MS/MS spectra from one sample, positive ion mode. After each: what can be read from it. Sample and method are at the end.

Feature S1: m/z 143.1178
peak_mz: 143.1179 | abundance: 999 | id: precursor; peak_mz: 98.0963 | abundance: 44 | id: C6H12N+ loss of CH3NO; peak_mz: 125.1073 | abundance: 17 | id: C7H13N2+ loss of H2O; peak_mz: 126.0913 | abundance: 16 | id: C7H12NO+ loss of NH3; peak_mz: 72.0807 | abundance: 13 | id: C4H10N+ loss of C3H5NO; peak_mz: 70.0651 | abundance: 7 | id: C4H8N+ loss of C3H7NO
Which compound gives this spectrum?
Likely formula C7H14N2O ([M+H]+, ion C7H15N2O+). Estimated probability 0.84. CE 30.

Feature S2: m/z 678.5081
peak_mz: 184.0732 | abundance: 999 | id: C5H15NO4P+; peak_mz: 678.5063 | abundance: 687 | id: precursor; peak_mz: 86.0963 | abundance: 179 | id: C5H12N+; peak_mz: 124.9998 | abundance: 95 | id: C2H6O4P+
Best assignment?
[M+H]+ of PC 28:0, C36H72NO8P (rule-based lipid annotation). Only the total of carbons and double bonds is known. CE 30.

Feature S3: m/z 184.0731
peak_mz: 184.0733 | abundance: 999 | id: precursor; peak_mz: 86.0963 | abundance: 354 | id: C5H12N+ loss of H3PO4; peak_mz: 124.9998 | abundance: 273 | id: C2H6O4P+ loss of C3H9N; peak_mz: 60.0807 | abundance: 107 | id: C3H10N+; peak_mz: 104.1069 | abundance: 39 | id: C5H14NO+ loss of HPO3; peak_mz: 139.1229 | abundance: 35
What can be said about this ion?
Ion formula C5H15NO4P+; adduct and structure open. May be an in-source fragment. Estimated probability 1.00. CE 30.

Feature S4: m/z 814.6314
peak_mz: 814.6289 | abundance: 999 | id: precursor; peak_mz: 184.0733 | abundance: 963 | id: C5H15NO4P+; peak_mz: 229.1223 | abundance: 231; peak_mz: 86.0963 | abundance: 189 | id: C5H12N+; peak_mz: 229.1420 | abundance: 129; peak_mz: 125.0000 | abundance: 114 | id: C2H6O4P+; peak_mz: 229.1554 | abundance: 44; peak_mz: 229.1076 | abundance: 43; peak_mz: 185.0766 | abundance: 42
What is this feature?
Lipid: PC 38:2 (C46H88NO8P, [M+H]+). CE 30.

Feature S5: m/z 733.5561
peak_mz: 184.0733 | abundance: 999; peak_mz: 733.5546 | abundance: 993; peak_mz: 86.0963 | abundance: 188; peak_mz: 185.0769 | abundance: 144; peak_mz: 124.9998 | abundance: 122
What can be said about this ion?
No confident match or formula. CE 30.

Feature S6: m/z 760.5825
peak_mz: 184.0732 | abundance: 999 | id: C5H15NO4P+; peak_mz: 760.5812 | abundance: 941 | id: precursor; peak_mz: 86.0963 | abundance: 184 | id: C5H12N+; peak_mz: 124.9998 | abundance: 113 | id: C2H6O4P+; peak_mz: 185.0769 | abundance: 49
What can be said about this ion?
Level 3: PC 34:1 | C42H82NO8P | [M+H]+. CE 30.

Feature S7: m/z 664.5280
peak_mz: 184.0733 | abundance: 999 | id: C5H15NO4P+; peak_mz: 496.2690 | abundance: 790; peak_mz: 664.5273 | abundance: 717 | id: precursor; peak_mz: 608.3943 | abundance: 368; peak_mz: 327.0780 | abundance: 308; peak_mz: 495.2658 | abundance: 307; peak_mz: 552.3307 | abundance: 266; peak_mz: 440.2068 | abundance: 257; peak_mz: 328.0810 | abundance: 212; peak_mz: 229.1356 | abundance: 205
What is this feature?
[M+H]+ of PC O-28:0, C36H74NO7P (rule-based lipid annotation). CE 30.

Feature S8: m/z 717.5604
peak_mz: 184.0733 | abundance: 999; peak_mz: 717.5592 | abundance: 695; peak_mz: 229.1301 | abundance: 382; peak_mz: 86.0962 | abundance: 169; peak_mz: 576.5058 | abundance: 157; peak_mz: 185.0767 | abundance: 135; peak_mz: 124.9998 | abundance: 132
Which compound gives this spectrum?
No confident match or formula. CE 30.

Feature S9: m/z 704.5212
peak_mz: 184.0732 | abundance: 999 | id: C5H15NO4P+; peak_mz: 704.5206 | abundance: 867 | id: precursor; peak_mz: 86.0963 | abundance: 199 | id: C5H12N+; peak_mz: 124.9998 | abundance: 109 | id: C2H6O4P+
What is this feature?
PC 30:1, C38H74NO8P, [M+H]+; phosphatidylcholine by its class-specific fragments. Sum composition; the individual chains are not resolved. CE 30.

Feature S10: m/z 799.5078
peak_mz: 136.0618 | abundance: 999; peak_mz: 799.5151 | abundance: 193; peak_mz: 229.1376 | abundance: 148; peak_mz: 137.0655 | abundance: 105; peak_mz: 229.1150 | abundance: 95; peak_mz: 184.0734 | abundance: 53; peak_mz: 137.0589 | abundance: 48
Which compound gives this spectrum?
Not annotated. CE 30.

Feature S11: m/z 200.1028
peak_mz: 183.0764 | abundance: 999 | id: C8H11N2O3+ loss of NH3; peak_mz: 155.0815 | abundance: 496 | id: C7H11N2O2+ loss of CH3NO; peak_mz: 84.0443 | abundance: 147 | id: C4H6NO+; peak_mz: 200.1036 | abundance: 109 | id: precursor; peak_mz: 127.0867 | abundance: 62 | id: C6H11N2O+ loss of C2H3NO2; peak_mz: 74.0964 | abundance: 54 | id: C4H12N+
What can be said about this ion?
Ion formula C8H14N3O3+; adduct and structure open. Class: Carboxylic acids and derivatives. Estimated probability 0.99. CE 30.
Possible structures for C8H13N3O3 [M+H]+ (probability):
  3-[(2S,5S)-5-methyl-3,6-dioxopiperazin-2-yl]propanamide, CC1NC(=O)C(CCC(N)=O)NC1=O, p=27%
  not listed, p=73%

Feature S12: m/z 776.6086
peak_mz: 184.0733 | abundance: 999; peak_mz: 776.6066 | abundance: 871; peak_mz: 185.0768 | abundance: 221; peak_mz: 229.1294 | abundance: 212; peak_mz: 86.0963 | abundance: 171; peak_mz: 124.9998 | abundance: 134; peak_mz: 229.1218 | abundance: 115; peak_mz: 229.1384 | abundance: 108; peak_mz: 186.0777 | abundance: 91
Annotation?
Unassigned. CE 30.

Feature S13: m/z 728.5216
peak_mz: 184.0733 | abundance: 999 | id: C5H15NO4P+; peak_mz: 728.5204 | abundance: 858 | id: precursor; peak_mz: 86.0963 | abundance: 185 | id: C5H12N+; peak_mz: 124.9998 | abundance: 123 | id: C2H6O4P+; peak_mz: 229.1299 | abundance: 54; peak_mz: 229.1261 | abundance: 52; peak_mz: 229.1336 | abundance: 51; peak_mz: 146.9818 | abundance: 46; peak_mz: 229.1236 | abundance: 40
Best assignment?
Likely formula C40H74NO8P ([M+H]+, ion C40H75NO8P+). Class: Glycerophospholipids. Estimated probability 0.91. CE 30.

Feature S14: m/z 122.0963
peak_mz: 122.0965 | abundance: 999 | id: precursor; peak_mz: 105.0699 | abundance: 203 | id: C8H9+ loss of NH3; peak_mz: 81.0448 | abundance: 66; peak_mz: 95.0602 | abundance: 37; peak_mz: 54.0339 | abundance: 33 | id: C3H4N+ loss of C5H8; peak_mz: 42.0339 | abundance: 20 | id: C2H4N+ loss of C6H8; peak_mz: 82.0526 | abundance: 19
Identity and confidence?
Ion formula C8H12N+; adduct and structure open. Another ion of the same compound would help confirm this. Estimated probability 0.96. CE 30.

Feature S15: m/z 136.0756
peak_mz: 91.0541 | abundance: 999 | id: C7H7+ loss of CH3NO; peak_mz: 119.0491 | abundance: 481 | id: C8H7O+ loss of NH3; peak_mz: 119.0352 | abundance: 454
What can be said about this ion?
Ion formula C8H10NO+; adduct and structure open. May be an in-source fragment. Estimated probability 0.99. CE 30.

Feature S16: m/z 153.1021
peak_mz: 153.1022 | abundance: 999 | id: precursor; peak_mz: 109.0759 | abundance: 351 | id: C6H9N2+ loss of C2H4O; peak_mz: 112.0868 | abundance: 139; peak_mz: 45.0335 | abundance: 57 | id: C2H5O+; peak_mz: 70.0652 | abundance: 49 | id: C4H8N+ loss of C4H5NO; peak_mz: 95.0604 | abundance: 43 | id: C5H7N2+ loss of C3H6O; peak_mz: 110.0712 | abundance: 42; peak_mz: 111.0918 | abundance: 42 | id: C6H11N2+ loss of C2H2O
What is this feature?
Ion formula C8H13N2O+; adduct and structure open. Estimated probability 0.99. CE 30.

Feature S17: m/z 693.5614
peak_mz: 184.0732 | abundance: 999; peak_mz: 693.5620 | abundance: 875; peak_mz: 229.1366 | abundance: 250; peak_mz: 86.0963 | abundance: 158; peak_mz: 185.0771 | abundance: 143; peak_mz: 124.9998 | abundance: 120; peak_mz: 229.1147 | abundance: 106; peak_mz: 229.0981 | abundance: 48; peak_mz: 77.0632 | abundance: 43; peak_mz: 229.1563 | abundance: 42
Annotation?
No annotation. CE 30.

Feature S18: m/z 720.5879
peak_mz: 184.0733 | abundance: 999 | id: C5H15NO4P+; peak_mz: 720.5898 | abundance: 505 | id: precursor; peak_mz: 86.0963 | abundance: 178 | id: C5H12N+; peak_mz: 124.9998 | abundance: 104 | id: C2H6O4P+; peak_mz: 229.1301 | abundance: 45
Identity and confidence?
Level 3: PC O-32:0 | C40H82NO7P | [M+H]+. CE 30.

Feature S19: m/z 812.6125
peak_mz: 184.0732 | abundance: 999 | id: C5H15NO4P+; peak_mz: 812.6152 | abundance: 984 | id: precursor; peak_mz: 229.1297 | abundance: 242; peak_mz: 86.0962 | abundance: 202 | id: C5H12N+; peak_mz: 124.9998 | abundance: 150 | id: C2H6O4P+
Which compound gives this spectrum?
Lipid PC 38:3 (C46H86NO8P, [M+H]+); chains and positions are not fixed. Estimated probability 0.96. CE 30.

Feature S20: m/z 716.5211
peak_mz: 184.0733 | abundance: 999 | id: C5H15NO4P+; peak_mz: 575.5027 | abundance: 276 | id: C37H67O4+; peak_mz: 86.0963 | abundance: 190 | id: C5H12N+; peak_mz: 124.9998 | abundance: 116 | id: C2H6O4P+; peak_mz: 716.5314 | abundance: 112; peak_mz: 229.1300 | abundance: 93; peak_mz: 229.1265 | abundance: 91; peak_mz: 229.1339 | abundance: 85; peak_mz: 229.1240 | abundance: 73; peak_mz: 229.1372 | abundance: 57
What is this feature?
Ion formula C39H75NO8P+; adduct and structure open. Class: Glycerophospholipids. Estimated probability 0.99. CE 30.

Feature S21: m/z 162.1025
peak_mz: 162.1027 | abundance: 999 | id: precursor; peak_mz: 104.0494 | abundance: 761 | id: C7H6N+ loss of C2H6N2; peak_mz: 59.0603 | abundance: 524 | id: C2H7N2+; peak_mz: 121.0760 | abundance: 318 | id: C7H9N2+ loss of C2H3N
Annotation?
Ion formula C9H12N3+; adduct and structure open. Estimated probability 0.99. CE 30.

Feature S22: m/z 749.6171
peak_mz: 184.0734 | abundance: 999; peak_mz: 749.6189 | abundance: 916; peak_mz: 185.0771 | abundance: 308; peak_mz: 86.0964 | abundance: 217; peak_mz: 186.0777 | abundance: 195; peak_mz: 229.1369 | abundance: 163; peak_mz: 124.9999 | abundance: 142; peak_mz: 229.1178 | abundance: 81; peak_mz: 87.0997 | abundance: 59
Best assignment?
No confident match or formula. CE 30.

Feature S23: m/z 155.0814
peak_mz: 44.0495 | abundance: 999 | id: C2H6N+; peak_mz: 155.0815 | abundance: 933 | id: precursor; peak_mz: 73.0760 | abundance: 839 | id: C3H9N2+ loss of C4H2O2; peak_mz: 84.0443 | abundance: 763 | id: C4H6NO+ loss of C3H5NO; peak_mz: 110.0600 | abundance: 486 | id: C6H8NO+ loss of CH3NO; peak_mz: 82.0652 | abundance: 199 | id: C5H8N+ loss of C2H3NO2; peak_mz: 97.0648 | abundance: 194 | id: C6H9O+ loss of CH2N2O; peak_mz: 85.0285 | abundance: 192 | id: C4H5O2+ loss of C3H6N2
Identity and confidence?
Ion formula C7H11N2O2+; adduct and structure open. Estimated probability 0.96. CE 30.

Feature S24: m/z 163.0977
peak_mz: 163.0982 | abundance: 999 | id: precursor; peak_mz: 54.0338 | abundance: 595 | id: C3H4N+; peak_mz: 122.0715 | abundance: 438 | id: C6H8N3+ loss of C2H3N; peak_mz: 81.0448 | abundance: 374 | id: C4H5N2+ loss of C4H6N2
What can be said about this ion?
Ion formula C8H11N4+; adduct and structure open. Estimated probability 1.00. CE 30.

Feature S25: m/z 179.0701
peak_mz: 137.0597 | abundance: 999 | id: C8H9O2+ loss of C2H2O; peak_mz: 119.0491 | abundance: 223 | id: C8H7O+ loss of C2H4O2; peak_mz: 147.0441 | abundance: 163 | id: C9H7O2+ loss of CH4O; peak_mz: 179.0711 | abundance: 117 | id: precursor; peak_mz: 137.0822 | abundance: 111; peak_mz: 151.0755 | abundance: 50 | id: C9H11O2+ loss of CO; peak_mz: 91.0542 | abundance: 47 | id: C7H7+ loss of C3H4O3
Which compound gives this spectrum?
Ion formula C10H11O3+; adduct and structure open. Estimated probability 1.00. CE 30.

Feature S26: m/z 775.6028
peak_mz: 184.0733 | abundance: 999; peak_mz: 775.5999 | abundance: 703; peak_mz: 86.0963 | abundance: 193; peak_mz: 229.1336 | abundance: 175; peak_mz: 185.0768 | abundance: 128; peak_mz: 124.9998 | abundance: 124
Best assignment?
No annotation. CE 30.

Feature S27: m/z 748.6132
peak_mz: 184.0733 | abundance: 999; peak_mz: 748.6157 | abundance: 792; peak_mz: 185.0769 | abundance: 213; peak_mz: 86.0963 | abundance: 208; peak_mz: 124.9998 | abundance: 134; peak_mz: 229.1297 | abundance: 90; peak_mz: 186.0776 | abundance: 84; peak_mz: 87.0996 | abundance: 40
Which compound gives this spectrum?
No annotation. CE 30.

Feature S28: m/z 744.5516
peak_mz: 184.0733 | abundance: 999 | id: C5H15NO4P+; peak_mz: 744.5626 | abundance: 377; peak_mz: 603.5340 | abundance: 198 | id: C39H71O4+; peak_mz: 86.0963 | abundance: 185 | id: C5H12N+; peak_mz: 124.9998 | abundance: 118 | id: C2H6O4P+
Which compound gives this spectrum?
Ion formula C41H79NO8P+; adduct and structure open. Class: Glycerophospholipids. Estimated probability 0.99. CE 30.

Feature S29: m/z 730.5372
peak_mz: 184.0732 | abundance: 999 | id: C5H15NO4P+; peak_mz: 730.5363 | abundance: 825 | id: precursor; peak_mz: 86.0963 | abundance: 177 | id: C5H12N+; peak_mz: 124.9998 | abundance: 106 | id: C2H6O4P+
What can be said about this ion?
PC 32:2, C40H76NO8P, [M+H]+; phosphatidylcholine by its class-specific fragments. CE 30.

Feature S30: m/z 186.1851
peak_mz: 186.1853 | abundance: 999 | id: precursor; peak_mz: 86.0963 | abundance: 226 | id: C5H12N+; peak_mz: 46.0651 | abundance: 92 | id: C2H8N+; peak_mz: 85.0648 | abundance: 40 | id: C5H9O+; peak_mz: 130.1226 | abundance: 27 | id: C7H16NO+ loss of C4H8; peak_mz: 123.1168 | abundance: 23 | id: C9H15+ loss of C2H9NO
Annotation?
Likely formula C11H23NO ([M+H]+, ion C11H24NO+). Estimated probability 0.90. CE 30.
Possible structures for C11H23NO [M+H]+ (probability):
  1-ethyl-2,2,6,6-tetramethylpiperidin-4-ol, CCN1C(C)(C)CC(O)CC1(C)C, p=26%
  not listed, p=74%

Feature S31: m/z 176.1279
peak_mz: 117.0546 | abundance: 999 | id: C5H9O3+ loss of C3H9N; peak_mz: 176.1281 | abundance: 907 | id: precursor; peak_mz: 73.0284 | abundance: 222 | id: C3H5O2+; peak_mz: 45.0335 | abundance: 82 | id: C2H5O+
What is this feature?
Ion formula C8H18NO3+; adduct and structure open. Estimated probability 1.00. CE 30.

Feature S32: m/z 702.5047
peak_mz: 184.0733 | abundance: 999 | id: C5H15NO4P+; peak_mz: 702.5033 | abundance: 740 | id: precursor; peak_mz: 86.0963 | abundance: 186 | id: C5H12N+; peak_mz: 124.9998 | abundance: 111 | id: C2H6O4P+; peak_mz: 229.1298 | abundance: 75
Best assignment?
phosphatidylcholine; PC 30:2; C38H72NO8P; [M+H]+. CE 30.

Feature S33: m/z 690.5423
peak_mz: 184.0733 | abundance: 999 | id: C5H15NO4P+; peak_mz: 690.5410 | abundance: 554 | id: precursor; peak_mz: 549.4872 | abundance: 492 | id: C35H65O4+; peak_mz: 229.1267 | abundance: 216; peak_mz: 86.0963 | abundance: 194 | id: C5H12N+; peak_mz: 229.1322 | abundance: 138; peak_mz: 229.1359 | abundance: 109; peak_mz: 124.9998 | abundance: 108 | id: C2H6O4P+; peak_mz: 229.1227 | abundance: 63; peak_mz: 95.0855 | abundance: 46 | id: C7H11+
Which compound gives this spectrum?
[M+H]+ of PC O-30:1, C38H76NO7P (rule-based lipid annotation). CE 30.

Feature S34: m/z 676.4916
peak_mz: 184.0733 | abundance: 999 | id: C5H15NO4P+; peak_mz: 676.4888 | abundance: 608 | id: precursor; peak_mz: 229.1306 | abundance: 519; peak_mz: 86.0963 | abundance: 202 | id: C5H12N+; peak_mz: 124.9999 | abundance: 120 | id: C2H6O4P+; peak_mz: 229.1071 | abundance: 62
Which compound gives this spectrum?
[M+H]+ of PC 28:1, C36H70NO8P (rule-based lipid annotation). CE 30.

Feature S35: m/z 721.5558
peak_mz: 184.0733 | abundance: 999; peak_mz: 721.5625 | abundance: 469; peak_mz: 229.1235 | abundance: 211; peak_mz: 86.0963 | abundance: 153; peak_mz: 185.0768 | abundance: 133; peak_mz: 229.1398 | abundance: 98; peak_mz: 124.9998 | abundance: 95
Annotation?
Unknown. CE 30.

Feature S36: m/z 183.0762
peak_mz: 155.0815 | abundance: 999 | id: C7H11N2O2+ loss of CO; peak_mz: 183.0763 | abundance: 851 | id: precursor; peak_mz: 84.0443 | abundance: 683 | id: C4H6NO+ loss of C4H5NO2; peak_mz: 44.0495 | abundance: 649 | id: C2H6N+; peak_mz: 127.0866 | abundance: 159 | id: C6H11N2O+ loss of C2O2; peak_mz: 110.0600 | abundance: 126 | id: C6H8NO+ loss of C2H3NO2; peak_mz: 99.0553 | abundance: 79 | id: C4H7N2O+ loss of C4H4O2; peak_mz: 123.0804 | abundance: 57; peak_mz: 81.0698 | abundance: 54 | id: C6H9+; peak_mz: 155.9748 | abundance: 53
What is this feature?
Ion formula C8H11N2O3+; adduct and structure open. Estimated probability 0.99. CE 30.

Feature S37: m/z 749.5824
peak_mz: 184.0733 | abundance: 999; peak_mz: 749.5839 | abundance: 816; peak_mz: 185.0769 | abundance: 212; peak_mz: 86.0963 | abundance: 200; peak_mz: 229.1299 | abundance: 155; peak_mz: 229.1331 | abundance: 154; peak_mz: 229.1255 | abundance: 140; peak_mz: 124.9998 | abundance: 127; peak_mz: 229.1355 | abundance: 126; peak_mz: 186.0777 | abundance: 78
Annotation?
No confident match or formula. CE 30.

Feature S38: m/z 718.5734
peak_mz: 184.0732 | abundance: 999 | id: C5H15NO4P+; peak_mz: 718.5759 | abundance: 739 | id: precursor; peak_mz: 718.5663 | abundance: 443 | id: precursor; peak_mz: 86.0963 | abundance: 170 | id: C5H12N+; peak_mz: 577.5181 | abundance: 129 | id: C37H69O4+; peak_mz: 124.9998 | abundance: 98 | id: C2H6O4P+
What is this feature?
[M+H]+ of PC O-32:1, C40H80NO7P (rule-based lipid annotation). CE 30.
